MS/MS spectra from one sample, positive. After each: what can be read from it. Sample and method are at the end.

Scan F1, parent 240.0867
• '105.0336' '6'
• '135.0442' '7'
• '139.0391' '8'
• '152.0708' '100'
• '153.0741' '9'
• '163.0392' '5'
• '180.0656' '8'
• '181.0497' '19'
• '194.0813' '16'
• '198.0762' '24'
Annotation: C11H13NO5, seen as [M+H]+. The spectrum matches N-Acetyl-3-hydroxy-L-tyrosine, CC(=O)NC(Cc1ccc(O)c(O)c1)C(=O)O (MSI level 2). It comes off at 42 s.
Peaks: 135.0442 C8H7O2+ | 139.0391 C7H7O3+ | 152.0708 C8H10NO2+ loss of C3H4O3 | 163.0392 C9H7O3+ loss of C2H7NO2 | 180.0656 C9H10NO3+ loss of C2H4O2 | 181.0497 C9H9O4+ loss of C2H5NO | 194.0813 C10H12NO3+ loss of CH2O2 | 198.0762 C9H12NO4+ loss of C2H2O

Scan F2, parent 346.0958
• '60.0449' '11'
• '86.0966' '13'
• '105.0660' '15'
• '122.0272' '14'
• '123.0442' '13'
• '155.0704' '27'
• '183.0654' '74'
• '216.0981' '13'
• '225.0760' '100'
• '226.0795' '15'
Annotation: Likely formula C14H19NO7S ([M+H]+, ion C14H20NO7S+). It comes off at 42 s.
Peaks: 60.0449 C2H6NO+ | 86.0966 C5H12N+ | 122.0272 C3H8NO2S+ | 123.0442 C7H7O2+ | 155.0704 C8H11O3+ | 183.0654 C9H11O4+ | 225.0760 C11H13O5+
Chance of each structure for C14H19NO7S [M+H]+: COc1cc(C(CC(=O)O)SCC(N)C(=O)O)cc(OC)c1O (in silico), p=0.19 | none of these, p=0.81

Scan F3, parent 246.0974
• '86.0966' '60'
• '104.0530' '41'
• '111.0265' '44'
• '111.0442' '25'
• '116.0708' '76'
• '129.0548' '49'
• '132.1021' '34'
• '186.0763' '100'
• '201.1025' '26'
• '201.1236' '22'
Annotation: Likely formula C10H15NO6 ([M+H]+, ion C10H16NO6+). It comes off at 42 s.
Peaks: 86.0966 C5H12N+ | 111.0442 C6H7O2+ | 116.0708 C5H10NO2+ | 129.0548 C6H9O3+ | 132.1021 C6H14NO2+ | 186.0763 C8H12NO4+ loss of C2H4O2

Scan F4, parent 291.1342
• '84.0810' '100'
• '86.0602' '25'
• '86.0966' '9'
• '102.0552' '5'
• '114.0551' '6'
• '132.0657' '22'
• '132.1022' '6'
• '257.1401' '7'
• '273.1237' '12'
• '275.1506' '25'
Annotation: Ion formula C15H19N2O4+; adduct and structure open. It comes off at 43 s.
Peaks: 84.0810 C5H10N+ | 86.0602 C4H8NO+ | 86.0966 C5H12N+ | 102.0552 C4H8NO2+ | 114.0551 C5H8NO2+ | 132.0657 C5H10NO3+ | 132.1022 C6H14NO2+ | 273.1237 C15H17N2O3+ loss of H2O

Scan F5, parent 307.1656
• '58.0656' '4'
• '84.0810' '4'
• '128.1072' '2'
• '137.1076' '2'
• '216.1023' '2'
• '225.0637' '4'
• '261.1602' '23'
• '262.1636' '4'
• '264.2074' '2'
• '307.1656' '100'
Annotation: Ion formula C16H23N2O4+; adduct and structure open. It comes off at 43 s.
Peaks: 58.0656 C3H8N+ | 84.0810 C5H10N+ | 128.1072 C7H14NO+ | 137.1076 C8H13N2+ | 216.1023 C13H14NO2+ loss of C3H9NO2 | 261.1602 C15H21N2O2+ loss of CH2O2 | 307.1656 C16H23N2O4+ (precursor)

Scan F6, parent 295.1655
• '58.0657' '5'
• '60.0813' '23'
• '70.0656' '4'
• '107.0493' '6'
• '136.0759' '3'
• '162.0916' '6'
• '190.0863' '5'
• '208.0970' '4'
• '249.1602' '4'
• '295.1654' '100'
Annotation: Likely formula C15H23N2O4 ([M]+, ion C15H23N2O4+). Likely class: Carboxylic acids and derivatives. It comes off at 44 s.
Peaks: 58.0657 C3H8N+ | 60.0813 C3H10N+ | 70.0656 C4H8N+ | 107.0493 C7H7O+ | 136.0759 C8H10NO+ | 162.0916 C10H12NO+ | 190.0863 C11H12NO2+ | 208.0970 C11H14NO3+ loss of C4H9NO | 249.1602 C14H21N2O2+ loss of CH2O2 | 295.1654 C15H23N2O4+ (precursor)
Chance of each structure for C15H23N2O4 [M]+: CC(C(=O)NC(Cc1ccc(O)cc1)C(=O)O)[N+](C)(C)C (in silico), p=0.22 | none of these, p=0.78

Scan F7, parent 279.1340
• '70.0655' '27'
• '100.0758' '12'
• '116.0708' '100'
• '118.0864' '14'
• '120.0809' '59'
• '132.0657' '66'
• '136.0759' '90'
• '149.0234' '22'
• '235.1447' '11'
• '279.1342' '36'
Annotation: Level 3: C14H18N2O4 | [M+H]+ | tyrosyl-proline or isomer | NC(Cc1ccc(O)cc1)C(=O)N1CCCC1C(=O)O. It comes off at 45 s.
Peaks: 70.0655 C4H8N+ | 116.0708 C5H10NO2+ | 120.0809 C8H10N+ | 136.0759 C8H10NO+ | 149.0234 C8H5O3+ | 279.1342 C14H19N2O4+ (precursor)

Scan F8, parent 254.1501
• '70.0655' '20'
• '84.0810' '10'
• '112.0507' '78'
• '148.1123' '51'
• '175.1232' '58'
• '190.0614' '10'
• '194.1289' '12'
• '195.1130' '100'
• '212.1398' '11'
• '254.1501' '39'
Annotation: Tentative composition C12H20N3O3+. It comes off at 45 s.
Peaks: 70.0655 C4H8N+ | 84.0810 C5H10N+ | 112.0507 C4H6N3O+ | 148.1123 C10H14N+ | 175.1232 C11H15N2+ loss of CH5NO3 | 194.1289 C10H16N3O+ loss of C2H4O2 | 195.1130 C10H15N2O2+ loss of C2H5NO | 212.1398 C10H18N3O2+ loss of C2H2O | 254.1501 C12H20N3O3+ (precursor)

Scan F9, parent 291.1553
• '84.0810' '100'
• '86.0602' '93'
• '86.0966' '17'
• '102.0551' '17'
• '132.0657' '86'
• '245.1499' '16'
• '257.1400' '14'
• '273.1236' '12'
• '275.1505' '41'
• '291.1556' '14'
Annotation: Likely formula C12H22N2O6 ([M+H]+, ion C12H23N2O6+). Likely class: Carboxylic acids and derivatives. It comes off at 45 s.
Peaks: 84.0810 C5H10N+ | 86.0602 C4H8NO+ | 86.0966 C5H12N+ | 102.0551 C4H8NO2+ | 132.0657 C5H10NO3+ | 245.1499 C11H21N2O4+ loss of CH2O2 | 291.1556 C12H23N2O6+ (precursor)

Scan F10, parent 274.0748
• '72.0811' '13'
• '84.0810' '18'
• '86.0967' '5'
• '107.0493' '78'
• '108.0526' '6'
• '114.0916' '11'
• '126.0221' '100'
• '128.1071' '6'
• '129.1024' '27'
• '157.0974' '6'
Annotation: Likely formula C11H15NO5S ([M+H]+, ion C11H16NO5S+). Likely class: Phenols. It comes off at 46 s.
Peaks: 72.0811 C4H10N+ | 84.0810 C5H10N+ | 86.0967 C5H12N+ | 107.0493 C7H7O+ | 114.0916 C6H12NO+ | 126.0221 C2H8NO3S+ | 128.1071 C7H14NO+
Chance of each structure for C11H15NO5S [M+H]+: 2-[3-(4-hydroxyphenyl)propanoylamino]ethanesulfonic acid, O=C(CCc1ccc(O)cc1)NCCS(=O)(=O)O (in silico), p=0.22 | none of these, p=0.78

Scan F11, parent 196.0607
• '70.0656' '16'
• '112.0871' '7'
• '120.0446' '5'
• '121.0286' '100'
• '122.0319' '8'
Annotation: Tentative composition C9H10NO4+. It comes off at 48 s.
Peaks: 120.0446 C7H6NO+ loss of C2H4O3 | 121.0286 C7H5O2+ loss of C2H5NO2

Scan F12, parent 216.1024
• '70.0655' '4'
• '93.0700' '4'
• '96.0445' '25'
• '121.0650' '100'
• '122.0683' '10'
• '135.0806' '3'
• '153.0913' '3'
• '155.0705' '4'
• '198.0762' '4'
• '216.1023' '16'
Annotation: Ion formula C13H14NO2+; adduct and structure open. It comes off at 48 s.
Peaks: 70.0655 C4H8N+ | 93.0700 C7H9+ | 96.0445 C5H6NO+ | 121.0650 C8H9O+ loss of C5H5NO | 216.1023 C13H14NO2+ (precursor)

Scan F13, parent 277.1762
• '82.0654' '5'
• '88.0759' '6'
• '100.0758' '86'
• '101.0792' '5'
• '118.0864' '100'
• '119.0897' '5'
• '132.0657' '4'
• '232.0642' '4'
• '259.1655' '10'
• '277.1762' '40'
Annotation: Likely formula C12H24N2O5 ([M+H]+, ion C12H25N2O5+). It comes off at 48 s.
Peaks: 82.0654 C5H8N+ | 88.0759 C4H10NO+ | 100.0758 C5H10NO+ | 118.0864 C5H12NO2+ | 132.0657 C5H10NO3+ | 259.1655 C12H23N2O4+ loss of H2O | 277.1762 C12H25N2O5+ (precursor)

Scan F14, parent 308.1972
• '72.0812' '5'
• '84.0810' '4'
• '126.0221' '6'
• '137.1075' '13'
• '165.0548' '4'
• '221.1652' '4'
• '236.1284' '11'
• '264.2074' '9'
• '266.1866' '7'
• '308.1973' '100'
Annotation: Ion formula C16H26N3O3+; adduct and structure open. It comes off at 49 s.
Peaks: 72.0812 C4H10N+ | 84.0810 C5H10N+ | 137.1075 C8H13N2+ | 165.0548 C9H9O3+ | 221.1652 C13H21N2O+ loss of C3H5NO2 | 236.1284 C13H18NO3+ loss of C3H8N2 | 264.2074 C15H26N3O+ loss of CO2 | 266.1866 C14H24N3O2+ loss of C2H2O | 308.1973 C16H26N3O3+ (precursor)

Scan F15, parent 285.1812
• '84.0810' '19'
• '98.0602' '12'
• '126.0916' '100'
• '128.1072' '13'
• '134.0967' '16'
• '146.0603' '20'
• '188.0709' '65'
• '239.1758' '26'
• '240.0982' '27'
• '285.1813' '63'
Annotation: Ion formula C14H25N2O4+; adduct and structure open. It comes off at 49 s.
Peaks: 84.0810 C5H10N+ | 98.0602 C5H8NO+ | 126.0916 C7H12NO+ | 128.1072 C7H14NO+ | 134.0967 C9H12N+ | 146.0603 C9H8NO+ | 239.1758 C13H23N2O2+ loss of CH2O2 | 285.1813 C14H25N2O4+ (precursor)

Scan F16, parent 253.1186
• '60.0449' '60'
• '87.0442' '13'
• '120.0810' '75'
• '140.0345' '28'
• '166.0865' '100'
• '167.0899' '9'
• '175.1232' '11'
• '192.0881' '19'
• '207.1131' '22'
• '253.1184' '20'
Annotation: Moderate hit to Ser-phe, NC(CO)C(=O)NC(Cc1ccccc1)C(=O)O; C12H16N2O4 as [M+H]+. The formula is firmer than the structure. It comes off at 50 s.
Peaks: 60.0449 C2H6NO+ | 120.0810 C8H10N+ | 166.0865 C9H12NO2+ loss of C3H5NO2 | 207.1131 C11H15N2O2+ loss of CH2O2 | 253.1184 C12H17N2O4+ (precursor)

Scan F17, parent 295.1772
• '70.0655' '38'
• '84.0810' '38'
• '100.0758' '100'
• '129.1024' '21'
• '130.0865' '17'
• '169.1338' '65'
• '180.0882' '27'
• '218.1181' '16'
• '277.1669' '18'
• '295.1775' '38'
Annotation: Tentative composition C14H23N4O3+. It comes off at 50 s.
Peaks: 70.0655 C4H8N+ | 84.0810 C5H10N+ | 100.0758 C5H10NO+ | 129.1024 C6H13N2O+ | 130.0865 C6H12NO2+ | 169.1338 C9H17N2O+ | 218.1181 C13H16NO2+ loss of CH7N3O | 277.1669 C14H21N4O2+ loss of H2O | 295.1775 C14H23N4O3+ (precursor)

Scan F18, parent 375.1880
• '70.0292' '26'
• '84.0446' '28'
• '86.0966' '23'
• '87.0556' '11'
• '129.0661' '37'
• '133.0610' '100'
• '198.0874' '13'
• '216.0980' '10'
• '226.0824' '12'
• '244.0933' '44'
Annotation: Likely formula C15H26N4O7 ([M+H]+, ion C15H27N4O7+). It comes off at 50 s.
Peaks: 70.0292 C3H4NO+ | 84.0446 C4H6NO+ | 86.0966 C5H12N+ | 87.0556 C3H7N2O+ | 129.0661 C5H9N2O2+ | 133.0610 C4H9N2O3+ | 198.0874 C8H12N3O3+ | 216.0980 C8H14N3O4+ | 226.0824 C9H12N3O4+ | 244.0933 C9H14N3O5+

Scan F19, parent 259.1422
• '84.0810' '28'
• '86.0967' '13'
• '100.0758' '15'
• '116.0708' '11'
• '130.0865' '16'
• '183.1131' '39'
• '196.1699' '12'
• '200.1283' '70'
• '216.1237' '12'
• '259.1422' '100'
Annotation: Ion formula C13H20N2NaO2+; adduct and structure open. Another ion of the same compound would help confirm this. It comes off at 53 s.
Peaks: 84.0810 C5H10N+ | 86.0967 C5H12N+ | 100.0758 C5H10NO+ | 116.0708 C5H10NO2+ | 130.0865 C6H12NO2+ | 183.1131 C9H15N2O2+ loss of C4H5Na | 200.1283 C11H17N2Na+• | 216.1237 C11H17N2NaO+• | 259.1422 C13H20N2NaO2+ (precursor)

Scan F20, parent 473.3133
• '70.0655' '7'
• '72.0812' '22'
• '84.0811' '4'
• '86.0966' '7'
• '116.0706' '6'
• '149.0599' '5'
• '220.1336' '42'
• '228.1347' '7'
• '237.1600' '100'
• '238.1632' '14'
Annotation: Ion formula C26H41N4O4+; adduct and structure open. It comes off at 54 s.
Peaks: 70.0655 C4H8N+ | 72.0812 C4H10N+ | 84.0811 C5H10N+ | 86.0966 C5H12N+ | 116.0706 C5H10NO2+ | 149.0599 C9H9O2+ | 220.1336 C13H18NO2+ | 228.1347 C10H18N3O3+ | 237.1600 C13H21N2O2+

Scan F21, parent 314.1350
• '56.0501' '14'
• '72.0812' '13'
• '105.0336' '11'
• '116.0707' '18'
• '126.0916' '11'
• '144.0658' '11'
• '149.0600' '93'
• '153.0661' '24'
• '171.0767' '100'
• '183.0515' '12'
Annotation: Level 4: C13H19N3O6 | [M+H]+. It comes off at 54 s.
Peaks: 56.0501 C3H6N+ | 72.0812 C4H10N+ | 105.0336 C7H5O+ | 116.0707 C5H10NO2+ | 126.0916 C7H12NO+ | 144.0658 C6H10NO3+ | 149.0600 C9H9O2+ | 153.0661 C7H9N2O2+ | 171.0767 C7H11N2O3+

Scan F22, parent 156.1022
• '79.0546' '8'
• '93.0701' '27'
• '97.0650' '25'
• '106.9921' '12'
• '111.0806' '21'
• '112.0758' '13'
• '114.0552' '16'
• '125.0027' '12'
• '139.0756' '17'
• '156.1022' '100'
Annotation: Ion formula C8H14NO2+; adduct and structure open. It comes off at 55 s.
Peaks: 79.0546 C6H7+ loss of C2H7NO2 | 93.0701 C7H9+ loss of CH5NO2 | 97.0650 C6H9O+ loss of C2H5NO | 111.0806 C7H11O+ loss of CH3NO | 112.0758 C6H10NO+ loss of C2H4O | 114.0552 C5H8NO2+ loss of C3H6 | 139.0756 C8H11O2+ loss of NH3 | 156.1022 C8H14NO2+ (precursor)

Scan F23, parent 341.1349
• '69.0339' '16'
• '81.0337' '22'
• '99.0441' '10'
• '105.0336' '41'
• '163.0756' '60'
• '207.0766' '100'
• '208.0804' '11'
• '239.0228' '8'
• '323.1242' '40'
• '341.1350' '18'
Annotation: Likely formula C15H20N2O7 ([M+H]+, ion C15H21N2O7+). It comes off at 55 s.
Peaks: 69.0339 C4H5O+ | 81.0337 C5H5O+ | 99.0441 C5H7O2+ | 105.0336 C7H5O+ | 163.0756 C10H11O2+ | 207.0766 C10H11N2O3+ | 323.1242 C15H19N2O6+ loss of H2O | 341.1350 C15H21N2O7+ (precursor)
Chance of each structure for C15H20N2O7 [M+H]+: Cc1cc2[nH]c(=O)c(=O)n(CC(O)C(O)C(O)CO)c2cc1CO (in silico), p=0.09 | Cc1cc2[nH]c(=O)c(=O)n(CC(O)C(O)C(O)CO)c2c(O)c1C (in silico), p=0.03 | none of these, p=0.88

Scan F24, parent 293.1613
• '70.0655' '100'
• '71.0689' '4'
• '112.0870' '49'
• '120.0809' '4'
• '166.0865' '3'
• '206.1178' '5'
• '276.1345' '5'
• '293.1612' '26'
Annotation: Tentative composition C14H21N4O3+. It comes off at 56 s.
Peaks: 70.0655 C4H8N+ | 112.0870 C5H10N3+ | 206.1178 C12H16NO2+ loss of C2H5N3O | 276.1345 C14H18N3O3+ loss of NH3 | 293.1612 C14H21N4O3+ (precursor)

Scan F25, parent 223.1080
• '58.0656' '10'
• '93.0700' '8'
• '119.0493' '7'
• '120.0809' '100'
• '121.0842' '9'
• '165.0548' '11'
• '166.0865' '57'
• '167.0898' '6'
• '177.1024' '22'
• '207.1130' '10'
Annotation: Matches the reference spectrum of Glycyl-L-phenylalanine. Formula C11H14N2O3, ion [M+H]+, structure NCC(=O)NC(Cc1ccccc1)C(=O)O. It comes off at 56 s.
Peaks: 58.0656 C3H8N+ | 93.0700 C7H9+ | 119.0493 C8H7O+ | 120.0809 C8H10N+ phenylalanine immonium | 165.0548 C9H9O3+ loss of C2H6N2 | 166.0865 C9H12NO2+ loss of C2H3NO | 177.1024 C10H13N2O+ loss of CH2O2

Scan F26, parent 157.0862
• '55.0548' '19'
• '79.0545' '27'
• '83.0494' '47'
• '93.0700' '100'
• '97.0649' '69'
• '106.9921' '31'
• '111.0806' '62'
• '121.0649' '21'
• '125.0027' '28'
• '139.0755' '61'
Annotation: Ion formula C8H13O3+; adduct and structure open. It comes off at 56 s.
Peaks: 55.0548 C4H7+ | 79.0545 C6H7+ loss of C2H6O3 | 83.0494 C5H7O+ loss of C3H6O2 | 93.0700 C7H9+ loss of CH2O2 + H2O | 97.0649 C6H9O+ loss of C2H4O2 | 111.0806 C7H11O+ loss of CH2O2 | 121.0649 C8H9O+ loss of 2 H2O | 139.0755 C8H11O2+ loss of H2O

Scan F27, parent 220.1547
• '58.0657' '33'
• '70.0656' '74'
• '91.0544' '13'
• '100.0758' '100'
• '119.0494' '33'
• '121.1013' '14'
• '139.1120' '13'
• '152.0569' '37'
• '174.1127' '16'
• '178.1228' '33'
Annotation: Ion formula C10H22NO4+; adduct and structure open. It comes off at 58 s.
Peaks: 91.0544 C7H7+ | 119.0494 C8H7O+ | 139.1120 C9H15O+ loss of CH7NO3 | 174.1127 C8H16NO3+ loss of C2H6O

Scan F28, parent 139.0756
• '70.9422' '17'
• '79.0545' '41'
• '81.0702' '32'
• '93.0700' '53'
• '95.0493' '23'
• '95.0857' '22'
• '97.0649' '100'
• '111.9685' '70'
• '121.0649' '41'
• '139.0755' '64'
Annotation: Ion formula C8H11O2+; adduct and structure open. It comes off at 58 s.
Peaks: 79.0545 C6H7+ loss of C2H4O2 | 81.0702 C6H9+ loss of C2H2O2 | 93.0700 C7H9+ loss of CH2O2 | 95.0493 C6H7O+ loss of C2H4O | 95.0857 C7H11+ loss of CO2 | 97.0649 C6H9O+ loss of C2H2O | 121.0649 C8H9O+ loss of H2O | 139.0755 C8H11O2+ (precursor)

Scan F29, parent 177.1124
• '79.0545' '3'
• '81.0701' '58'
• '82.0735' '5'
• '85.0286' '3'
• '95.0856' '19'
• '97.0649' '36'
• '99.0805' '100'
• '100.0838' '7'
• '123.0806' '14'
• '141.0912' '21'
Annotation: Likely formula C8H16O4 ([M+H]+, ion C8H17O4+). It comes off at 59 s.
Peaks: 81.0701 C6H9+ loss of C2H8O4 | 95.0856 C7H11+ loss of CH6O4 | 97.0649 C6H9O+ loss of C2H8O3 | 99.0805 C6H11O+ loss of C2H6O3 | 123.0806 C8H11O+ loss of 3 H2O | 141.0912 C8H13O2+ loss of 2 H2O

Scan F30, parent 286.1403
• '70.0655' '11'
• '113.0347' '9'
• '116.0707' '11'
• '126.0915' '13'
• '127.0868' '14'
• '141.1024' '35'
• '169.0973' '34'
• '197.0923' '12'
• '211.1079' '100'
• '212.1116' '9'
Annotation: Likely formula C12H19N3O5 ([M+H]+, ion C12H20N3O5+). It comes off at 61 s.
Peaks: 70.0655 C4H8N+ | 113.0347 C4H5N2O2+ | 116.0707 C5H10NO2+ | 126.0915 C7H12NO+ | 127.0868 C6H11N2O+ | 141.1024 C7H13N2O+ | 169.0973 C8H13N2O2+ | 197.0923 C9H13N2O3+ loss of C3H7NO2 | 211.1079 C10H15N2O3+ loss of C2H5NO2
Chance of each structure for C12H19N3O5 [M+H]+: CC(C)CC1NC(=O)C(CC(=O)NCC(=O)O)NC1=O (in silico), p=0.20 | none of these, p=0.80

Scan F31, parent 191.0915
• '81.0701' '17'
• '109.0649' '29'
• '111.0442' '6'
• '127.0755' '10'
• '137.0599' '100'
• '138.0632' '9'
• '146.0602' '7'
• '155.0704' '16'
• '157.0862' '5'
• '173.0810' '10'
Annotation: Likely formula C8H14O5 ([M+H]+, ion C8H15O5+). It comes off at 62 s.
Peaks: 81.0701 C6H9+ | 109.0649 C7H9O+ loss of CH6O4 | 111.0442 C6H7O2+ loss of C2H8O3 | 127.0755 C7H11O2+ loss of CH2O2 + H2O | 137.0599 C8H9O2+ loss of 3 H2O | 155.0704 C8H11O3+ loss of 2 H2O | 173.0810 C8H13O4+ loss of H2O

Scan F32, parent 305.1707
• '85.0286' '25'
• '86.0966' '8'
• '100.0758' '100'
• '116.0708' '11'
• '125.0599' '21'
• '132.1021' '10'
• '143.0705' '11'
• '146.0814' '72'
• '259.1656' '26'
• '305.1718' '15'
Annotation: Likely formula C13H24N2O6 ([M+H]+, ion C13H25N2O6+). It comes off at 62 s.
Peaks: 85.0286 C4H5O2+ | 86.0966 C5H12N+ | 100.0758 C5H10NO+ | 116.0708 C5H10NO2+ | 125.0599 C7H9O2+ | 132.1021 C6H14NO2+ | 143.0705 C7H11O3+ | 146.0814 C6H12NO3+ | 259.1656 C12H23N2O4+ loss of CH2O2 | 305.1718 C13H25N2O6+ (precursor)

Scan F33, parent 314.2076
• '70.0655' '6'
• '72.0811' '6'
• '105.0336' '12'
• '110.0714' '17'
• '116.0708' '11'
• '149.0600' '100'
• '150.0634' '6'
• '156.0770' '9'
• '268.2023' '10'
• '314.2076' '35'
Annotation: Likely formula C15H27N3O4 ([M+H]+, ion C15H28N3O4+). It comes off at 64 s.
Peaks: 70.0655 C4H8N+ | 72.0811 C4H10N+ | 105.0336 C7H5O+ | 110.0714 C5H8N3+ | 116.0708 C5H10NO2+ | 149.0600 C9H9O2+ | 156.0770 C6H10N3O2+ | 268.2023 C14H26N3O2+ loss of CH2O2 | 314.2076 C15H28N3O4+ (precursor)
Chance of each structure for C15H27N3O4 [M+H]+: Val-Val-Pro, CC(C)C(N)C(=O)NC(C(=O)N1CCCC1C(=O)O)C(C)C, p=0.28 | none of these, p=0.72

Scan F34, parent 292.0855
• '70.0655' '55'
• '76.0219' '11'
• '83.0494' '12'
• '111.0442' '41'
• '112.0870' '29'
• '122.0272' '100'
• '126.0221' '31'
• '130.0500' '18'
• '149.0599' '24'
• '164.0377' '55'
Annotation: Likely formula C11H17NO6S ([M+H]+, ion C11H18NO6S+). Likely class: Carboxylic acids and derivatives. It comes off at 66 s.
Peaks: 70.0655 C4H8N+ | 76.0219 C2H6NS+ | 83.0494 C5H7O+ | 111.0442 C6H7O2+ | 122.0272 C3H8NO2S+ | 126.0221 C2H8NO3S+ | 130.0500 C5H8NO3+ | 149.0599 C9H9O2+ | 164.0377 C5H10NO3S+

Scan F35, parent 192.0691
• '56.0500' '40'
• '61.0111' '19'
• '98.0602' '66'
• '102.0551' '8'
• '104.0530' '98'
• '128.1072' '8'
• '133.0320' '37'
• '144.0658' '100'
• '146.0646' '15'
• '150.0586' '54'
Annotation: Neutral formula C7H13NO3S ([M+H]+); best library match N-acetyl-dl-methionine, SMILES C(CSC)C(NC(C)=O)C(=O)O. The isomer CCCC(=O)NC(CS)C(=O)O fits about as well. It comes off at 67 s.
Peaks: 56.0500 C3H6N+ | 61.0111 C2H5S+ | 98.0602 C5H8NO+ loss of C2H6O2S | 102.0551 C4H8NO2+ loss of C3H6OS | 104.0530 C4H10NS+ loss of C3H4O3 | 133.0320 C5H9O2S+ loss of C2H5NO | 144.0658 C6H10NO3+ loss of CH4S | 146.0646 C6H12NOS+ loss of CH2O2 | 150.0586 C5H12NO2S+ loss of C2H2O

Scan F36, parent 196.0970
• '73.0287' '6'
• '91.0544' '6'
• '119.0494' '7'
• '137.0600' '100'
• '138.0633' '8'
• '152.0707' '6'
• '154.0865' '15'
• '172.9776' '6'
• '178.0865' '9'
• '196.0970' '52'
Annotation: Formula C10H13NO3, ion [M+H]+. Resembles N-Acetyldopamine (CC(=O)NCCc1ccc(O)c(O)c1) but not peak for peak; possibly an isomer. It comes off at 68 s.
Peaks: 91.0544 C7H7+ | 119.0494 C8H7O+ loss of C2H7NO2 | 137.0600 C8H9O2+ loss of C2H5NO | 154.0865 C8H12NO2+ loss of C2H2O | 178.0865 C10H12NO2+ loss of H2O | 196.0970 C10H14NO3+ (precursor)

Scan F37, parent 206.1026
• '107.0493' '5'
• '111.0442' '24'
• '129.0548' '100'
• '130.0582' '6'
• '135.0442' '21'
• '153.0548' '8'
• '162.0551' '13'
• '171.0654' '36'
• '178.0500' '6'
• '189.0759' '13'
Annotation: Likely formula C8H12O5 ([M+NH4]+, ion C8H16NO5+). It comes off at 68 s.
Peaks: 107.0493 C7H7O+ loss of CH9NO4 | 111.0442 C6H7O2+ loss of C2H9NO3 | 129.0548 C6H9O3+ loss of C2H7NO2 | 135.0442 C8H7O2+ loss of H9NO3 | 153.0548 C8H9O3+ loss of 2 H2O + NH3 | 171.0654 C8H11O4+ loss of H2O + NH3 | 189.0759 C8H13O5+ loss of NH3
Chance of each structure for C8H12O5 [M+NH4]+: 2-[(2S,5R)-5-(carboxymethyl)oxolan-2-yl]acetic acid, O=C(O)CC1CCC(CC(=O)O)O1, p=0.28 | none of these, p=0.72

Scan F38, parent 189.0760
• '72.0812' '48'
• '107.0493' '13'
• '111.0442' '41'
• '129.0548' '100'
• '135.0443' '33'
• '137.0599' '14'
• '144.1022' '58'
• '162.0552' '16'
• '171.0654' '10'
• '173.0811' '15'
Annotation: Ion formula C8H13O5+; adduct and structure open. It comes off at 70 s.
Peaks: 107.0493 C7H7O+ loss of CH6O4 | 111.0442 C6H7O2+ loss of C2H6O3 | 129.0548 C6H9O3+ loss of C2H4O2 | 135.0443 C8H7O2+ loss of 3 H2O | 171.0654 C8H11O4+ loss of H2O

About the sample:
Species: Mus musculus
Acquired on: Q Exactive
Preparation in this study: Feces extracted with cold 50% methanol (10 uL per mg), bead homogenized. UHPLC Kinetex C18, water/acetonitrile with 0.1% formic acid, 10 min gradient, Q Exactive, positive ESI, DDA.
Method: C18 positive mode DDA Q Exactive
Material: feces
Data set: Maternal Infant Mouse Antibiotics
MassIVE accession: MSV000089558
